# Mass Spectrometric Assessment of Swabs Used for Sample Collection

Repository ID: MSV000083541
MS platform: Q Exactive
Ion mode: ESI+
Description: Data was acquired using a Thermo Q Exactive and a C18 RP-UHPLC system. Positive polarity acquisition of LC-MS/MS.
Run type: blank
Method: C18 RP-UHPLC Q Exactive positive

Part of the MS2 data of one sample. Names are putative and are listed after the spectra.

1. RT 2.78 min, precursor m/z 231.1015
[(81.0700, 9) = C6H9+, (93.0702, 4) = C7H9+, (95.0855, 7) = C7H11+, (105.0701, 4) = C8H9+, (107.0492, 8) = C7H7O+, (107.0857, 9) = C8H11+, (121.0646, 5) = C8H9O+, (128.0622, 11) = C10H8+•, (129.0699, 3) = C10H9+, (131.0851, 5) = C10H11+, (141.0698, 4) = C11H9+ (C3H6O3 lost), (142.0776, 3) = C11H10+•, (143.0858, 18) = C11H11+ (C3H4O3 lost), (145.1015, 13) = C11H13+ (C3H2O3 lost), (153.0701, 4) = C12H9+ (C2H6O3 lost), (157.1013, 7) = C12H13+ (C2H2O3 lost), (161.0964, 3) = C11H13O+ (C3H2O2 lost), (170.0729, 22) = C12H10O+•, (171.0802, 14) = C12H11O+ (C2H4O2 lost), (171.1172, 22), (173.0963, 25) = C12H13O+ (C2H2O2 lost), (175.0756, 4) = C11H11O2+ (C3H4O lost), (185.1329, 10), (187.0757, 4) = C12H11O2+ (C2H4O lost), (189.0907, 4) = C12H13O2+ (C2H2O lost), (189.1275, 13), (198.0675, 13) = C13H10O2+•, (199.0752, 11) = C13H11O2+ (CH4O lost), (203.0707, 4) = C12H11O3+ (C2H4 lost), (203.1067, 5) = C13H15O2+ (CO lost), (203.1427, 3), (213.0413, 5), (213.1270, 12), (216.0783, 25) = C13H12O3+•, (229.0163, 4), (231.1019, 100) = precursor]
2. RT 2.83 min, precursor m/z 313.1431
[(69.0339, 2), (81.0337, 4) = C5H5O+, (83.0494, 1), (85.0285, 2), (91.0543, 3), (97.0287, 1), (103.0543, 1), (107.0493, 6) = C7H7O+, (109.0286, 3), (111.0443, 2), (116.0623, 1), (117.0701, 4), (119.0493, 3), (120.0572, 1), (125.0598, 2), (131.0494, 4) = C9H7O+, (135.0442, 32) = C8H7O2+, (136.0474, 1), (137.0600, 2), (147.0808, 1), (151.0392, 37) = C8H7O3+, (152.0428, 2), (169.0499, 2), (213.0912, 2), (225.0914, 100) = C15H13O2+ (C4H8O2 lost), (226.0949, 7), (227.1067, 3), (239.1070, 7) = C16H15O2+ (C3H6O2 lost), (251.1068, 25) = C17H15O2+ (C2H6O2 lost), (252.1105, 2), (253.1220, 1), (267.1371, 2), (269.1175, 3), (277.1225, 2), (295.0825, 3), (295.1316, 6)]
3. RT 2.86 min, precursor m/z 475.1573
[(87.0442, 6) = C4H7O2+, (89.0596, 2) = C4H9O2+, (99.0441, 1) = C5H7O2+, (117.9116, 1), (181.0492, 2) = C9H9O4+, (185.9638, 1), (189.0534, 1) = C9H10NaO3+, (203.0678, 2) = C10H12NaO3+, (205.0466, 8) = C9H10NaO4+, (218.0551, 7) = C10H11NaO4+•, (219.0628, 4) = C10H12NaO4+, (248.0665, 11) = C11H13NaO5+•, (249.0730, 5) = C11H14NaO5+, (249.1115, 1) = C14H17O4+, (250.0813, 10) = C11H15NaO5+•, (277.0364, 1), (445.1475, 18) = C21H26NaO9+ (CH2O lost), (446.1491, 1), (475.1575, 100) = precursor]
4. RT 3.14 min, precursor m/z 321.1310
[(69.0339, 1) = C4H5O+, (71.0495, 1) = C4H7O+, (89.0601, 1) = C4H9O2+, (95.0494, 3) = C6H7O+, (95.0858, 1) = C7H11+, (97.0650, 2) = C6H9O+, (99.0443, 2) = C5H7O2+, (105.0703, 1) = C8H9+, (107.0493, 1) = C7H7O+, (107.0856, 1) = C8H11+, (109.0653, 2) = C7H9O+, (109.1015, 1) = C8H13+, (111.0442, 1) = C6H7O2+, (111.0805, 1) = C7H11O+, (119.0856, 1) = C9H11+, (123.0417, 7) = C5H8NaO2+, (123.0804, 2) = C8H11O+, (125.0961, 1) = C8H13O+, (133.0654, 1) = C9H9O+, (135.0804, 2) = C9H11O+, (139.0368, 2) = C5H8NaO3+, (149.0966, 1) = C10H13O+, (151.0759, 1) = C9H11O2+, (151.1120, 1) = C10H15O+, (153.0916, 2) = C9H13O2+, (161.0957, 1) = C11H13O+, (163.0754, 1) = C10H11O2+, (177.0912, 1) = C11H13O2+, (204.1393, 2), (205.0838, 7) = C10H14NaO3+, (285.1492, 1), (302.2110, 1), (303.1209, 2) = C15H20NaO5+ (H2O lost), (303.1599, 1), (304.1901, 5), (321.1320, 100) = precursor]
5. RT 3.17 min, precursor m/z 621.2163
[(67.0546, 2), (70.0657, 2), (71.0495, 2), (79.0545, 9) = C6H7+, (81.0338, 15) = C5H5O+, (81.0702, 5) = C6H9+, (83.0494, 13) = C5H7O+, (89.0602, 5) = C4H9O2+, (91.0542, 3) = C7H7+, (93.0702, 4) = C7H9+, (95.0493, 4) = C6H7O+, (95.0857, 4) = C7H11+, (99.0444, 4) = C5H7O2+, (101.0599, 9) = C5H9O2+, (103.0322, 2), (105.0700, 4) = C8H9+, (109.0652, 2), (123.0802, 2), (125.0600, 3) = C7H9O2+, (131.0855, 4) = C10H11+, (133.0865, 3) = C6H13O3+, (135.0809, 3) = C9H11O+, (149.0976, 3), (176.0445, 10) = C8H9NaO3+•, (181.0502, 9) = C9H9O4+, (189.0522, 2), (203.0326, 6) = C9H8NaO4+, (220.0345, 65) = C9H9NaO5+•, (221.0389, 3), (270.1641, 2), (365.0862, 21), (498.0016, 3), (621.2156, 100) = precursor]
6. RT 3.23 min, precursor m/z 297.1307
[(69.0339, 2) = C4H5O+, (71.0495, 3) = C4H7O+, (81.0701, 5) = C6H9+, (83.0494, 2) = C5H7O+, (85.0653, 3) = C5H9O+, (89.0598, 3) = C4H9O2+, (93.0701, 2) = C7H9+, (95.0494, 5) = C6H7O+, (95.0857, 5) = C7H11+, (99.0440, 2) = C5H7O2+, (99.0806, 5) = C6H11O+, (105.0701, 3) = C8H9+, (107.0493, 8) = C7H7O+, (107.0856, 5) = C8H11+, (109.0652, 6) = C7H9O+, (109.1013, 2) = C8H13+, (111.0808, 3) = C7H11O+, (119.0858, 3) = C9H11+, (123.0808, 5) = C8H11O+, (124.0760, 5), (125.0596, 6) = C7H9O2+, (125.0962, 2) = C8H13O+, (127.0756, 2) = C7H11O2+, (133.0648, 19) = C9H9O+, (133.1019, 5) = C10H13+, (135.0810, 3) = C9H11O+, (149.0966, 2) = C10H13O+, (153.0911, 5) = C9H13O2+, (237.0907, 5), (237.1109, 5) = C11H18NaO4+ (C2H4O2 lost), (261.1851, 2), (265.0870, 3), (273.0326, 12), (274.0538, 9), (279.1374, 2), (297.1311, 100) = precursor]
7. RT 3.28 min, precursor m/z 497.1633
[(55.0183, 1) = C3H3O+, (69.0339, 1) = C4H5O+, (81.0339, 1) = C5H5O+, (81.0700, 1) = C6H9+, (89.0596, 1) = C4H9O2+, (93.0699, 1) = C7H9+, (107.0493, 11) = C7H7O+, (125.0207, 1) = C4H6NaO3+, (126.0295, 1), (133.0650, 1) = C9H9O+, (137.0600, 1) = C8H9O2+, (141.0530, 1) = C5H10NaO3+, (149.0603, 1) = C9H9O2+, (153.0532, 1) = C6H10NaO3+, (155.0697, 1) = C8H11O3+, (158.9964, 1), (162.0289, 2) = C7H7NaO3+•, (167.0706, 1) = C9H11O3+, (169.0478, 5) = C6H10NaO4+, (176.0840, 1), (181.0494, 3) = C9H9O4+, (185.0469, 1), (213.0739, 5) = C8H14NaO5+, (255.0841, 3) = C10H16NaO6+, (259.0914, 1), (268.0966, 1), (291.0915, 1) = C8H19O11+, (297.0945, 1) = C12H18NaO7+, (325.0888, 1) = C13H18NaO8+, (341.1212, 1) = C14H22NaO8+, (357.1164, 5) = C14H22NaO9+, (367.1021, 3) = C17H19O9+, (383.0984, 2) = C17H19O10+, (437.1426, 5) = C19H26NaO10+ (C2H4O2 lost), (438.2157, 1), (497.1642, 100) = precursor]
8. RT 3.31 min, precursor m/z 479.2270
[(69.0339, 3), (70.9052, 3), (75.8887, 2), (85.0289, 3), (87.0443, 14) = C4H7O2+, (87.0496, 3), (89.0599, 16) = C4H9O2+, (97.0650, 3), (107.0493, 100) = C7H7O+, (108.0522, 3), (109.0653, 4), (121.0641, 3), (125.0962, 4) = C8H13O+, (133.0650, 16) = C9H9O+, (147.0809, 6) = C10H11O+, (149.0969, 3), (173.0963, 5) = C12H13O+, (175.0754, 4) = C11H11O2+, (181.0498, 4), (187.1121, 23) = C13H15O+, (195.0987, 3), (310.0496, 3), (471.2481, 6)]
9. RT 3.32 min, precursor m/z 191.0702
[(55.0183, 2), (67.0546, 3), (79.0544, 4) = C6H7+, (81.0701, 4), (83.0493, 4) = C5H7O+, (91.0543, 7) = C7H7+, (93.0700, 4) = C7H9+ (C4H2O3 lost), (95.0492, 7) = C6H7O+ (C5H4O2 lost), (97.0648, 3), (103.0543, 3), (105.0700, 13) = C8H9+ (C3H2O3 lost), (107.0492, 12) = C7H7O+ (C4H4O2 lost), (107.0856, 4) = C8H11+ (C3O3 lost), (109.0649, 37) = C7H9O+ (C4H2O2 lost), (117.0700, 6) = C9H9+ (C2H2O3 lost), (119.0857, 8) = C9H11+ (C2O3 lost), (121.0651, 3), (121.1013, 6), (131.0492, 5) = C9H7O+ (C2H4O2 lost), (131.0857, 13), (133.1013, 7), (135.0805, 3), (135.1168, 3), (145.0647, 4) = C10H9O+ (CH2O2 lost), (145.1013, 52), (147.0442, 99) = C9H7O2+ (C2H4O lost), (147.0802, 3), (147.1169, 6), (148.0480, 3), (149.0964, 5), (155.0856, 8), (163.0758, 4) = C10H11O2+ (CO lost), (163.1118, 14), (173.0963, 32), (173.1324, 4), (191.0705, 100) = precursor]
10. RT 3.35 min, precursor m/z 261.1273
[(81.0704, 4) = C6H9+, (93.0702, 4) = C7H9+, (95.0856, 5) = C7H11+, (105.0703, 5) = C8H9+, (107.0858, 4) = C8H11+, (119.0861, 5) = C9H11+, (121.0654, 4) = C8H9O+, (123.0806, 4) = C8H11O+, (131.0860, 4) = C10H11+, (133.1012, 6), (145.1017, 6) = C11H13+, (149.0962, 3), (157.1021, 4) = C12H13+, (159.1174, 5), (160.1208, 4), (163.1124, 5), (173.0973, 3), (173.1332, 4), (174.1369, 5), (175.1116, 7), (183.1174, 3), (201.0214, 3), (201.1288, 4), (202.1683, 5), (205.0656, 8) = C15H9O+ (C4H8 lost), (215.1440, 3), (219.0815, 6) = C16H11O+ (C3H6 lost), (219.1390, 2), (220.0885, 3) = C16H12O+•, (233.0970, 15) = C17H13O+ (C2H4 lost), (233.1338, 3) = C18H17+ (CO lost), (243.1401, 3), (243.1756, 4), (246.1052, 3) = C18H14O+•, (259.1129, 2), (261.1288, 100) = precursor]
11. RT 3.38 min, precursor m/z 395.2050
[(69.0338, 8) = C4H5O+, (71.0496, 9) = C4H7O+, (81.0700, 3) = C6H9+, (87.0443, 9) = C4H7O2+, (89.0599, 16) = C4H9O2+, (93.0703, 5) = C7H9+, (95.0493, 9) = C6H7O+, (95.0858, 5) = C7H11+, (99.0443, 10) = C5H7O2+, (99.0807, 4) = C6H11O+, (105.0336, 3) = C7H5O+, (107.0496, 12) = C7H7O+, (107.0858, 9) = C8H11+, (109.0649, 5) = C7H9O+, (109.1015, 5) = C8H13+, (111.0809, 4) = C7H11O+, (119.0855, 4) = C9H11+, (121.1015, 4) = C9H13+, (123.0807, 9) = C8H11O+, (125.0599, 4) = C7H9O2+, (125.0964, 26) = C8H13O+, (127.1119, 9) = C8H15O+, (133.1014, 5) = C10H13+, (147.1168, 3) = C11H15+, (149.0967, 8) = C10H13O+, (151.0757, 3) = C9H11O2+, (151.1129, 3) = C10H15O+, (155.1066, 3) = C9H15O2+, (163.1113, 6) = C11H15O+, (165.0912, 4) = C10H13O2+, (207.1016, 4) = C12H15O3+, (207.1385, 4) = C13H19O2+, (209.1172, 4) = C12H17O3+, (225.1124, 4) = C12H17O4+, (377.1931, 4), (395.2054, 100) = precursor]
12. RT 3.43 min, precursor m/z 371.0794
[(56.9653, 2), (81.0337, 3), (105.0336, 27) = C7H5O+, (105.0700, 4), (116.9634, 2), (134.9739, 1), (149.0601, 3), (150.9843, 44), (151.9872, 1), (168.9946, 2), (176.9998, 5) = C9H5O2S+, (179.0013, 8) = C5H7O5S+, (182.9741, 5), (194.9740, 8), (195.0105, 4) = C9H7O3S+, (197.0123, 45) = C5H9O6S+, (198.0159, 2), (200.9847, 2), (211.9887, 2), (212.9847, 33) = C8H5O5S+, (213.9874, 1), (215.0229, 16) = C5H11O7S+, (220.9898, 18), (230.9955, 2), (239.0004, 44) = C10H7O5S+, (240.0031, 3), (264.0201, 2), (265.0158, 65) = C12H9O5S+, (266.0190, 5), (267.0541, 18) = C9H15O7S+, (282.0313, 2), (283.0263, 100) = C12H11O6S+ (C4H8O2 lost), (284.0293, 7), (285.0639, 4), (306.0414, 2), (371.0805, 14) = precursor]

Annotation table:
1 (231.1015): Ion formula C14H15O3+; adduct and structure open.
2 (313.1431): Ion formula C19H21O4+; adduct and structure open. Class: Diarylheptanoids.
3 (475.1573): C22H28NaO10+; most likely C22H28O10 as [M+Na]+. No structure assigned.
Ranked candidates for C22H28O10 [M+Na]+: COc1cc(C(O)C(CO)Oc2c(OC)cc(C(=O)CCO)cc2OC)cc(OC)c1O (in silico), p=0.11 | COc1cc(C(O)C(CO)Oc2c(OC)cc(C3OC3CO)cc2OC)cc(OC)c1O (in silico), p=0.03 | none of these, p=0.86
4 (321.1310): C15H22NaO6+; most likely C15H22O6 as [M+Na]+. No structure assigned.
5 (621.2163): C28H38NaO14+; most likely C28H38O14 as [M+Na]+. No structure assigned. Class: Tannins.
Ranked candidates for C28H38O14 [M+Na]+: COc1cc(C(=O)OCC2OC(OC(C=CC3(O)C4(C)COC3(C)CC(=O)C4)CO)C(O)C(O)C2O)cc(OC)c1O (in silico), p=0.06 | COc1cc(CCCO)ccc1OC(CO)COC1OC(COC(=O)c2cc(OC)c(O)c(OC)c2)C(O)C(O)C1O (in silico), p=0.06 | none of these, p=0.88
6 (297.1307): Ion formula C13H22NaO6+; adduct and structure open. This ion alone may not settle the call.
7 (497.1633): C21H30NaO12+; most likely C21H30O12 as [M+Na]+. No structure assigned.
8 (479.2270): C25H35O9+; most likely C25H34O9 as [M+H]+. No structure assigned.
9 (191.0702): Ion formula C11H11O3+; adduct and structure open.
10 (261.1273): Ion formula C19H17O+; adduct and structure open.
11 (395.2050): Best formula C21H30O7 as [M+H]+; not identified further.
12 (371.0794): The ion is best explained as C16H19O8S+.
